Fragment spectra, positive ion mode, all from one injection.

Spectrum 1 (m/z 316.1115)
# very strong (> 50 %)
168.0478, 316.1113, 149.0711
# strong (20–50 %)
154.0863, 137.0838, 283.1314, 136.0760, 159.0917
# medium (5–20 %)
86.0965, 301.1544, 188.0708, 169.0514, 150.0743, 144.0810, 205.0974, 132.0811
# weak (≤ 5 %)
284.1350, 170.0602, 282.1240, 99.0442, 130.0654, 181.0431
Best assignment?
C16H18N3O2S+; most likely C16H17N3O2S as [M+H]+. No structure assigned. Confidence 0.99. Retention time: 2.7 min.
Possible structures for C16H17N3O2S [M+H]+ (probability): Omeprazole 4-desmethylthioether, COc1ccc2nc(SCc3[nH]cc(C)c(=O)c3C)[nH]c2c1 (0.30); other (0.70)
Fragment ions: 316.1113 = C16H18N3O2S+ (precursor); 283.1314 = C16H17N3O2+•; 205.0974 = C11H13N2O2+; 188.0708 = C11H10NO2+; 170.0602 = C11H8NO+; 168.0478 = C8H10NOS+; 159.0917 = C10H11N2+; 154.0863 = C8H12NO2+; 149.0711 = C8H9N2O+; 144.0810 = C10H10N+; 137.0838 = C8H11NO+•; 136.0760 = C8H10NO+; 132.0811 = C9H10N+; 86.0965 = C5H12N+

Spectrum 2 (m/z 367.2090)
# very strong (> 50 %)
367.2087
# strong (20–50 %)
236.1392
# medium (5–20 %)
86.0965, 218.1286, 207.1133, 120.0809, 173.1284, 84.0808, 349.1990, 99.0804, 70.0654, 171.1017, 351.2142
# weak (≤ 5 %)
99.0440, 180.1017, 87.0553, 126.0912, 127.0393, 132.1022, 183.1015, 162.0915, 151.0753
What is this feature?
The ion is best explained as C16H27N6O4+. Retention time: 2.7 min.
Fragment ions: 367.2087 = C16H27N6O4+ (precursor); 349.1990 = C16H25N6O3+ loss of H2O; 236.1392 = C12H18N3O2+; 218.1286 = C12H16N3O+; 207.1133 = C11H15N2O2+; 183.1015 = C10H15O3+; 180.1017 = C10H14NO2+; 173.1284 = C8H17N2O2+; 171.1017 = C9H15O3+; 162.0915 = C10H12NO+; 151.0753 = C9H11O2+; 132.1022 = C6H14NO2+; 127.0393 = C6H7O3+; 126.0912 = C7H12NO+; 120.0809 = C8H10N+; 99.0804 = C6H11O+; 99.0440 = C5H7O2+; 87.0553 = C3H7N2O+; 86.0965 = C5H12N+; 84.0808 = C5H10N+; 70.0654 = C4H8N+

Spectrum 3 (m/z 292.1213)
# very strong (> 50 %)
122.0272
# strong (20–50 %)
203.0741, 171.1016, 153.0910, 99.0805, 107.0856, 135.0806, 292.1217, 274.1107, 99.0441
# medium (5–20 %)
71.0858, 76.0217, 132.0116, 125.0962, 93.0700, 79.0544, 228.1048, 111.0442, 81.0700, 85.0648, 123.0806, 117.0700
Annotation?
C12H22NO5S+; most likely C12H21NO5S as [M+H]+. No structure assigned. Class: Carboxylic acids and derivatives. Confidence 0.97. Retention time: 2.8 min.
Fragment ions: 292.1217 = C12H22NO5S+ (precursor); 274.1107 = C12H20NO4S+ loss of H2O; 228.1048 = C11H18NO2S+ loss of CH2O2 + H2O; 203.0741 = C9H15O3S+ loss of C3H7NO2; 171.1016 = C9H15O3+; 153.0910 = C9H13O2+; 135.0806 = C9H11O+; 132.0116 = C4H6NO2S+; 125.0962 = C8H13O+; 123.0806 = C8H11O+; 122.0272 = C3H8NO2S+; 117.0700 = C9H9+; 111.0442 = C6H7O2+; 107.0856 = C8H11+; 99.0805 = C6H11O+; 99.0441 = C5H7O2+; 93.0700 = C7H9+; 85.0648 = C5H9O+; 81.0700 = C6H9+; 79.0544 = C6H7+; 76.0217 = C2H6NS+; 71.0858 = C5H11+

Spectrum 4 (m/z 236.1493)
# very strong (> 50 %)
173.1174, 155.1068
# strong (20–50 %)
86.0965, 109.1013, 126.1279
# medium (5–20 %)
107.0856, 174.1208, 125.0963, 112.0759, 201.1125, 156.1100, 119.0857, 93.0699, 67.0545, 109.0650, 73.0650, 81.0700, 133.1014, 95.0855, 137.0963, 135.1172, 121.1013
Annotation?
Composition C10H22NO5+; not identified further. Confidence 0.98. Retention time: 2.8 min.
Fragment ions: 201.1125 = C10H17O4+ loss of H2O + NH3; 173.1174 = C9H17O3+ loss of CH5NO2; 155.1068 = C9H15O2+ loss of CH7NO3; 137.0963 = C9H13O+ loss of CH9NO4; 125.0963 = C8H13O+; 121.1013 = C9H13+; 119.0857 = C9H11+; 109.1013 = C8H13+; 109.0650 = C7H9O+; 107.0856 = C8H11+; 95.0855 = C7H11+; 93.0699 = C7H9+; 81.0700 = C6H9+; 73.0650 = C4H9O+; 67.0545 = C5H7+

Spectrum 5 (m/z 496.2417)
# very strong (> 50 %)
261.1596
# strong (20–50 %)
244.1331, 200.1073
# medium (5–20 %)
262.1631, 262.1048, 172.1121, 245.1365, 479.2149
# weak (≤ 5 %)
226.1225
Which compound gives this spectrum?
Level 2: Silodosin | C25H32F3N3O4 | [M+H]+ | CC(Cc1cc2c(c(C(N)=O)c1)N(CCCO)CC2)NCCOc1ccccc1OCC(F)(F)F. Retention time: 2.9 min.
Fragment ions: 479.2149 = C25H30F3N2O4+ loss of NH3; 261.1596 = C15H21N2O2+; 244.1331 = C15H18NO2+; 226.1225 = C15H16NO+; 172.1121 = C12H14N+

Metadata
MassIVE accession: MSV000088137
